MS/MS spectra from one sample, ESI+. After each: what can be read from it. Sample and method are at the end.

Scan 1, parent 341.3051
57.0340=8 [C3H5O+], 57.0703=41 [C4H9+], 66.9453=4, 69.0702=7 [C5H9+], 70.9500=5
71.0858=41 [C5H11+], 81.0700=6 [C6H9+], 83.0857=7 [C6H11+], 85.1015=9 [C6H13+], 95.0857=30 [C7H11+]
97.1012=8 [C7H13+], 109.1013=8 [C8H13+], 123.1173=6 [C9H15+], 145.9082=5, 341.3055=100 [C21H41O3+ precursor]
Interpretation: Ion formula C21H41O3+; adduct and structure open. Likely class: Glycerolipids. Eluted at 482 s.

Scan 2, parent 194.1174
58.0656=18 [C3H8N+], 67.0546=6 [C5H7+], 70.9582=3, 71.9295=3, 71.9522=5
81.0700=7 [C6H9+], 93.0697=3 [C7H9+], 95.0854=5 [C7H11+ (C4H5NO2 lost)], 107.0490=4 [C7H7O+ (C4H9NO lost)], 111.9683=10
111.9842=5, 112.9667=9, 112.9785=4, 113.9636=3, 130.9665=21
135.0440=68 [C8H7O2+ (C3H9N lost)], 135.1168=4 [C10H15+ (CHNO2 lost)], 148.9771=33, 194.1175=100 [C11H16NO2+ precursor]
Interpretation: Ion formula C11H16NO2+; adduct and structure open. Eluted at 378 s.
Ranked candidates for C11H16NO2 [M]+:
  (4-carboxyphenyl)methyl-trimethylazanium, C[N+](C)(C)Cc1ccc(C(=O)O)cc1: 0.38
  other: 0.62

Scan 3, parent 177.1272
67.0546=7 [C5H7+], 69.0702=3 [C5H9+], 79.0544=10 [C6H7+ (C6H10O lost)], 81.0336=1, 81.0700=15 [C6H9+ (C6H8O lost)]
83.0491=2 [C5H7O+ (C7H10 lost)], 83.0855=2 [C6H11+ (C6H6O lost)], 91.0542=10 [C7H7+ (C5H10O lost)], 93.0698=23 [C7H9+ (C5H8O lost)], 94.0730=1
95.0491=3 [C6H7O+ (C6H10 lost)], 95.0856=5 [C7H11+ (C5H6O lost)], 97.0649=4 [C6H9O+ (C6H8 lost)], 105.0699=6 [C8H9+ (C4H8O lost)], 106.0731=1
107.0488=3 [C7H7O+ (C5H10 lost)], 107.0856=9 [C8H11+ (C4H6O lost)], 109.0646=1 [C7H9O+ (C5H8 lost)], 111.0804=2 [C7H11O+ (C5H6 lost)], 117.0698=12 [C9H9+ (C3H8O lost)]
119.0491=1, 119.0851=4 [C9H11+ (C3H6O lost)], 121.0650=4 [C8H9O+ (C4H8 lost)], 121.1013=8 [C9H13+ (C3H4O lost)], 131.0853=10 [C10H11+ (C2H6O lost)]
133.1011=17 [C10H13+ (C2H4O lost)], 134.1050=1, 135.0803=6 [C9H11O+ (C3H6 lost)], 135.1167=7 [C10H15+ (C2H2O lost)], 135.9267=1
149.0962=3 [C10H13O+ (C2H4 lost)], 149.1325=12 [C11H17+ (CO lost)], 153.9366=3, 159.1169=29 [C12H15+ (H2O lost)], 160.1201=3
177.1273=100 [C12H17O+ precursor]
Interpretation: Ion formula C12H17O+; adduct and structure open. Eluted at 393 s.

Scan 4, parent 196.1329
67.0545=11 [C5H7+], 69.0701=5 [C5H9+], 72.9373=4, 80.0495=5 [C5H6N+], 81.0700=8 [C6H9+]
82.0653=4, 91.0543=10 [C7H7+], 93.0698=7 [C7H9+], 94.0651=23 [C6H8N+], 95.0854=15 [C7H11+]
98.0600=5 [C5H8NO+ (C6H10O lost)], 108.0807=7 [C7H10N+ (C4H8O2 lost)], 109.1012=54 [C8H13+ (C3H5NO2 lost)], 113.9636=29, 119.0855=22 [C9H11+ (C2H7NO2 lost)]
121.0884=4, 126.0912=7 [C7H12NO+ (C4H6O lost)], 126.1279=3, 131.9742=12, 134.0964=27 [C9H12N+ (C2H6O2 lost)]
136.1120=100 [C9H14N+ (C2H4O2 lost)], 137.1156=6, 154.1225=6 [C9H16NO+ (C2H2O lost)], 168.1382=5 [C10H18NO+ (CO lost)], 196.1333=30 [C11H18NO2+ precursor]
Interpretation: Ion formula C11H18NO2+; adduct and structure open. Eluted at 266 s.

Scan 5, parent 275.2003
57.0705=15 [C4H9+], 72.0048=13, 95.0857=20 [C7H11+], 119.0858=18 [C9H11+], 133.1018=14 [C10H13+]
148.9297=15, 175.7839=13, 275.2016=100 [C18H27O2+ precursor]
Interpretation: Ion formula C18H27O2+; adduct and structure open. Eluted at 442 s.

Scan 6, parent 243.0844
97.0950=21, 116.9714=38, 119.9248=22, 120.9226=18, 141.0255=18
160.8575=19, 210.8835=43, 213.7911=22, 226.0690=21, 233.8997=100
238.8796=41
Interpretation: Unassigned. Eluted at 702 s.

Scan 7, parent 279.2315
55.0184=5 [C3H3O+], 55.0547=8 [C4H7+], 57.0704=48 [C4H9+], 67.0546=78 [C5H7+], 69.0702=19 [C5H9+]
71.0859=13 [C5H11+], 79.0544=13 [C6H7+], 81.0700=100 [C6H9+], 83.0857=16 [C6H11+], 85.0648=6 [C5H9O+]
85.1013=8 [C6H13+], 91.0541=5 [C7H7+], 93.0701=14 [C7H9+], 95.0855=98 [C7H11+], 97.0647=7 [C6H9O+]
97.1011=8 [C7H13+], 105.0698=6 [C8H9+], 107.0854=14 [C8H11+], 109.1012=65 [C8H13+], 119.0856=9 [C9H11+]
121.1012=20 [C9H13+], 123.1168=30 [C9H15+], 125.0962=8 [C8H13O+], 127.1116=21 [C8H15O+], 133.1013=6 [C10H13+]
135.1168=24 [C10H15+], 137.1324=10 [C10H17+], 141.1274=9 [C9H17O+], 147.1165=6 [C11H15+], 149.1324=7 [C11H17+]
161.1327=6 [C12H17+], 169.1223=20 [C10H17O2+], 173.1332=3, 243.2120=5, 261.2209=11 [C18H29O+ (H2O lost)]
279.2314=69 [C18H31O2+ precursor]
Interpretation: Ion formula C18H31O2+; adduct and structure open. Likely class: Fatty Acyls. Eluted at 467 s.

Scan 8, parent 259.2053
55.0547=4 [C4H7+], 57.0704=11 [C4H9+], 58.0656=5, 67.0545=6 [C5H7+], 71.0858=5 [C5H11+]
81.0701=11 [C6H9+], 83.0856=4 [C6H11+], 91.0541=11 [C7H7+], 93.0698=6 [C7H9+], 95.0855=11 [C7H11+]
99.0805=5 [C6H11O+], 105.0699=33 [C8H9+], 107.0856=4 [C8H11+], 117.0700=15 [C9H9+], 119.0856=12 [C9H11+]
129.0697=11 [C10H9+], 131.0854=13 [C10H11+], 133.1015=11 [C10H13+], 137.0967=4 [C9H13O+], 143.0857=20 [C11H11+]
145.1009=22 [C11H13+], 147.1169=20 [C11H15+], 157.1013=11 [C12H13+], 159.1167=21 [C12H15+], 161.1324=31 [C12H17+ (C6H10O lost)]
171.1171=20 [C13H15+ (C5H12O lost)], 173.1326=21 [C13H17+ (C5H10O lost)], 175.1485=14 [C13H19+ (C5H8O lost)], 185.1330=24 [C14H17+ (C4H10O lost)], 189.1283=4 [C13H17O+ (C5H10 lost)]
199.1485=19 [C15H19+ (C3H8O lost)], 207.8758=15, 225.8864=12, 235.8715=10, 241.1957=33 [C18H25+ (H2O lost)]
259.2054=100 [C18H27O+ precursor]
Interpretation: Ion formula C18H27O+; adduct and structure open. Likely class: Fatty Acyls. Eluted at 404 s.

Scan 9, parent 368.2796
60.0449=4, 67.0546=10 [C5H7+], 69.0701=5 [C5H9+], 71.0858=18 [C5H11+], 79.0545=4
81.0701=15 [C6H9+], 83.0856=11 [C6H11+], 91.0546=4, 91.9125=6, 93.0698=16 [C7H9+]
95.0854=5 [C7H11+], 97.1014=7 [C7H13+], 99.0806=6 [C6H11O+], 105.0701=5 [C8H9+], 107.0857=11 [C8H11+]
109.1015=4 [C8H13+], 125.0965=4 [C8H13O+], 131.0861=4 [C10H11+], 133.1010=5 [C10H13+], 135.1170=6 [C10H15+]
149.1328=5 [C11H17+], 151.1118=5 [C10H15O+], 161.1323=6 [C12H17+], 169.1006=4, 184.0734=4
259.2050=6 [C18H27O+], 274.2171=4 [C18H28NO+ (C3H10O3 lost)], 276.2324=17 [C18H30NO+ (C3H8O3 lost)], 277.2166=15 [C18H29O2+ (C3H9NO2 lost)], 291.2325=12 [C19H31O2+ (C2H7NO2 lost)]
294.2441=4, 306.2405=4, 308.2583=100 [C19H34NO2+ (C2H4O2 lost)], 309.2623=14, 350.2682=6 [C21H36NO3+ (H2O lost)]
368.2825=23 [C21H38NO4+ precursor]
Interpretation: Ion formula C21H38NO4+; adduct and structure open. Eluted at 383 s.

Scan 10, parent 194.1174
58.0656=21 [C3H8N+], 70.9581=3, 71.9521=4, 72.9373=5, 81.0336=4 [C5H5O+]
81.0700=5 [C6H9+], 93.0699=5 [C7H9+], 95.0489=4 [C6H7O+ (C5H9NO lost)], 95.0853=2, 107.0492=3 [C7H7O+ (C4H9NO lost)]
111.9685=10, 111.9842=5, 112.9668=13, 129.9788=4, 130.9665=24
135.0440=67 [C8H7O2+ (C3H9N lost)], 135.1167=5 [C10H15+ (CHNO2 lost)], 148.9771=34, 194.1174=100 [C11H16NO2+ precursor]
Interpretation: Ion formula C11H16NO2+; adduct and structure open. Eluted at 347 s.
Ranked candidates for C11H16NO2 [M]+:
  (4-carboxyphenyl)methyl-trimethylazanium, C[N+](C)(C)Cc1ccc(C(=O)O)cc1: 0.38
  other: 0.62

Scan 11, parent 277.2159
55.0547=7 [C4H7+], 67.0546=20 [C5H7+], 69.0701=10 [C5H9+], 71.0858=19 [C5H11+], 79.0544=21 [C6H7+]
81.0700=26 [C6H9+], 83.0857=7 [C6H11+], 91.0542=10 [C7H7+], 93.0699=40 [C7H9+], 95.0855=20 [C7H11+]
97.1011=4 [C7H13+], 99.0805=14 [C6H11O+], 105.0699=10 [C8H9+], 107.0855=27 [C8H11+], 109.1012=11 [C8H13+]
119.0855=11 [C9H11+], 121.1011=19 [C9H13+], 131.0856=5 [C10H11+], 133.1011=12 [C10H13+], 135.1168=26 [C10H15+]
145.1011=8 [C11H13+], 147.1168=13 [C11H15+], 149.1325=18 [C11H17+], 151.1118=7 [C10H15O+], 159.1166=5 [C12H15+]
161.1325=14 [C12H17+], 163.1117=11 [C11H15O+], 163.1482=7 [C12H19+], 165.1272=4 [C11H17O+], 171.1167=7
175.1482=6 [C13H19+], 179.1431=5 [C12H19O+ (C6H10O lost)], 185.1323=5, 241.1950=8 [C18H25+ (2 H2O lost)], 259.2054=15 [C18H27O+ (H2O lost)]
277.2159=100 [C18H29O2+ precursor]
Interpretation: Ion formula C18H29O2+; adduct and structure open. Eluted at 383 s.

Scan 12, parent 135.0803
79.0544=5 [C6H7+ (C3H4O lost)], 91.0542=10 [C7H7+ (C2H4O lost)], 105.0700=11 [C8H9+ (CH2O lost)], 107.0855=100 [C8H11+ (CO lost)], 108.0888=5
109.0648=3, 135.0804=11 [C9H11O+ precursor]
Interpretation: Ion formula C9H11O+; adduct and structure open. Likely class: Benzene and substituted derivatives. Eluted at 332 s.

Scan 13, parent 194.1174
58.0656=20 [C3H8N+], 69.0337=6 [C4H5O+], 71.9295=2, 71.9405=2, 71.9522=7
72.9373=4, 79.0544=2, 81.0337=6 [C5H5O+], 81.0701=5 [C6H9+], 93.0697=2
95.0490=4 [C6H7O+ (C5H9NO lost)], 95.0855=4 [C7H11+ (C4H5NO2 lost)], 107.0490=5 [C7H7O+ (C4H9NO lost)], 111.9683=12, 111.9844=4
112.9668=12, 112.9786=4, 129.9789=5, 130.9662=17, 130.9763=2
130.9890=4, 135.0440=64 [C8H7O2+ (C3H9N lost)], 148.9771=29, 194.1174=100 [C11H16NO2+ precursor]
Interpretation: Ion formula C11H16NO2+; adduct and structure open. Eluted at 410 s.
Ranked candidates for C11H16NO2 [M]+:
  (4-carboxyphenyl)methyl-trimethylazanium, C[N+](C)(C)Cc1ccc(C(=O)O)cc1: 0.38
  other: 0.62

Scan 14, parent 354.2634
55.0547=7 [C4H7+], 57.0340=6 [C3H5O+], 57.0704=44 [C4H9+], 67.0547=24 [C5H7+], 69.0702=7 [C5H9+]
71.0859=32 [C5H11+], 81.0701=43 [C6H9+], 83.0857=8 [C6H11+], 85.0650=6 [C5H9O+], 93.0699=16 [C7H9+]
95.0855=53 [C7H11+], 96.0891=6, 99.0806=6 [C6H11O+], 109.1012=40 [C8H13+], 113.9635=5
119.0856=14 [C9H11+], 121.1012=16 [C9H13+], 123.1170=12 [C9H15+], 136.1125=15 [C9H14N+], 137.0962=8 [C9H13O+]
137.1323=5 [C10H17+], 154.1222=7 [C9H16NO+], 165.0914=20 [C10H13O2+], 169.1228=18 [C10H17O2+], 182.1175=100 [C10H16NO2+]
183.1014=19 [C10H15O3+], 200.1279=91 [C10H18NO3+], 206.1173=6, 224.1282=31 [C12H18NO3+], 242.1386=40 [C12H20NO4+]
279.2320=8 [C18H31O2+ (C2H5NO2 lost)], 280.2354=7, 294.2425=15 [C18H32NO2+ (C2H4O2 lost)], 312.2531=68 [C18H34NO3+ (C2H2O lost)], 313.2565=6
354.2633=33 [C20H36NO4+ precursor]
Interpretation: Ion formula C20H36NO4+; adduct and structure open. Eluted at 377 s.

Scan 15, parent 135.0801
53.0391=3 [C4H5+ (C5H6O lost)], 55.0184=10 [C3H3O+ (C6H8 lost)], 55.9349=6, 57.0761=2, 57.8927=2
58.9488=2, 67.0545=5 [C5H7+ (C4H4O lost)], 72.9374=4, 76.9332=18, 79.0544=31 [C6H7+ (C3H4O lost)]
81.0698=2 [C6H9+ (C3H2O lost)], 82.9524=2, 90.9476=3, 91.0542=22 [C7H7+ (C2H4O lost)], 93.0699=32 [C7H9+ (C2H2O lost)]
94.8995=3, 94.9435=10, 105.0699=5 [C8H9+ (CH2O lost)], 106.0732=3, 107.0491=22 [C7H7O+ (C2H4 lost)]
107.0855=40 [C8H11+ (CO lost)], 117.0699=13 [C9H9+ (H2O lost)], 117.9595=16, 135.0805=100 [C9H11O+ precursor]
Interpretation: Ion formula C9H11O+; adduct and structure open. Eluted at 258 s.

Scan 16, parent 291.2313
55.0548=10 [C4H7+], 67.0546=20 [C5H7+], 69.0702=16 [C5H9+], 71.0858=6 [C5H11+], 79.0544=27 [C6H7+]
81.0700=41 [C6H9+], 83.0856=12 [C6H11+], 85.0649=7 [C5H9O+], 91.0542=15 [C7H7+], 93.0699=71 [C7H9+]
95.0855=30 [C7H11+], 99.0805=7 [C6H11O+], 105.0699=19 [C8H9+], 107.0855=49 [C8H11+], 109.1011=13 [C8H13+]
119.0855=25 [C9H11+], 121.1011=40 [C9H13+], 123.1169=7 [C9H15+], 131.0854=8 [C10H11+], 133.1011=22 [C10H13+]
135.1168=44 [C10H15+], 145.1013=7 [C11H13+], 147.1168=25 [C11H15+], 149.1325=33 [C11H17+], 161.0961=7 [C11H13O+]
161.1325=25 [C12H17+], 163.1481=25 [C12H19+], 171.1168=15, 175.1118=9 [C12H15O+], 175.1481=22 [C13H19+]
185.1324=10, 189.1273=9 [C13H17O+], 217.1951=27 [C16H25+ (C3H6O2 lost)], 241.1951=15 [C18H25+ (CH6O2 lost)], 259.2054=23 [C18H27O+ (CH4O lost)]
291.2315=100 [C19H31O2+ precursor]
Interpretation: Ion formula C19H31O2+; adduct and structure open. Likely class: Fatty Acyls. Eluted at 402 s.

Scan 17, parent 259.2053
55.0547=5 [C4H7+], 58.0656=7, 71.0858=6 [C5H11+], 79.0543=7 [C6H7+], 81.0700=7 [C6H9+]
83.0856=8 [C6H11+], 91.0544=6 [C7H7+], 91.9107=5, 93.0699=4 [C7H9+], 95.0858=7 [C7H11+]
105.0700=18 [C8H9+], 117.0700=8 [C9H9+], 119.0856=15 [C9H11+], 121.0647=7 [C8H9O+], 129.0698=8 [C10H9+]
131.0854=16 [C10H11+], 133.0645=16 [C9H9O+], 133.1014=19 [C10H13+], 143.0858=14 [C11H11+], 145.1013=31 [C11H13+]
147.1167=16 [C11H15+], 149.1316=4 [C11H17+], 157.1017=16 [C12H13+], 159.1170=18 [C12H15+], 161.1324=17 [C12H17+ (C6H10O lost)]
171.1170=9 [C13H15+ (C5H12O lost)], 173.1331=13 [C13H17+ (C5H10O lost)], 175.1485=5 [C13H19+ (C5H8O lost)], 185.1325=9 [C14H17+ (C4H10O lost)], 189.1271=61 [C13H17O+ (C5H10 lost)]
207.8763=6, 219.0261=4, 235.8714=6, 235.8952=6, 241.1946=17 [C18H25+ (H2O lost)]
259.2055=100 [C18H27O+ precursor]
Interpretation: Ion formula C18H27O+; adduct and structure open. Eluted at 448 s.

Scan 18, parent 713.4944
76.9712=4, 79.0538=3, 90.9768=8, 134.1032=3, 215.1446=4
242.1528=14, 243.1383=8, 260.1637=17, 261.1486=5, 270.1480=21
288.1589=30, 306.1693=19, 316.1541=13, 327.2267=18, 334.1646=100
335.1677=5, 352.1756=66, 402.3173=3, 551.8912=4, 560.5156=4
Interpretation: Unassigned. Eluted at 499 s.

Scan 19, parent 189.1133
90.0717=2, 95.0603=2 [C5H7N2+ (C5H6N2 lost)], 107.0603=18 [C6H7N2+ (C4H6N2 lost)], 108.0553=2 [C5H6N3+ (C5H7N lost)], 117.9289=2
146.0707=2 [C8H8N3+ (C2H5N lost)], 147.0918=7 [C9H11N2+ (CH2N2 lost)], 148.0868=26 [C8H10N3+ (C2H3N lost)], 148.1114=2, 149.0714=4
149.0824=6 [C7H9N4+ (C3H4 lost)], 149.0936=2, 162.1029=2 [C9H12N3+ (HCN lost)], 172.0867=22 [C10H10N3+ (NH3 lost)], 173.0823=2 [C9H9N4+ (CH4 lost)]
189.1140=100 [C10H13N4+ precursor]
Interpretation: Ion formula C10H13N4+; adduct and structure open. Eluted at 703 s.

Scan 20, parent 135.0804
53.0390=2 [C4H5+ (C5H6O lost)], 55.0183=20 [C3H3O+ (C6H8 lost)], 55.9349=5, 67.0547=3 [C5H7+ (C4H4O lost)], 76.9331=2
79.0544=28 [C6H7+ (C3H4O lost)], 91.0542=12 [C7H7+ (C2H4O lost)], 93.0700=16 [C7H9+ (C2H2O lost)], 105.0698=3 [C8H9+ (CH2O lost)], 106.0734=1
107.0492=13 [C7H7O+ (C2H4 lost)], 107.0854=18 [C8H11+ (CO lost)], 115.0542=2, 117.0702=9 [C9H9+ (H2O lost)], 117.0781=1
117.9593=2, 135.0805=100 [C9H11O+ precursor]
Interpretation: Ion formula C9H11O+; adduct and structure open. May be an in-source fragment. Eluted at 215 s.

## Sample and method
Species: Mus musculus
Acquired on: Q Exactive
Preparation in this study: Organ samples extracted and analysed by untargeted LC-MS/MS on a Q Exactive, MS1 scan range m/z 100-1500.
Run details: sex: female; material: heart
Data set: ABX 3D Mouse Plates 22-28
Keywords: 3DMouse
Accession: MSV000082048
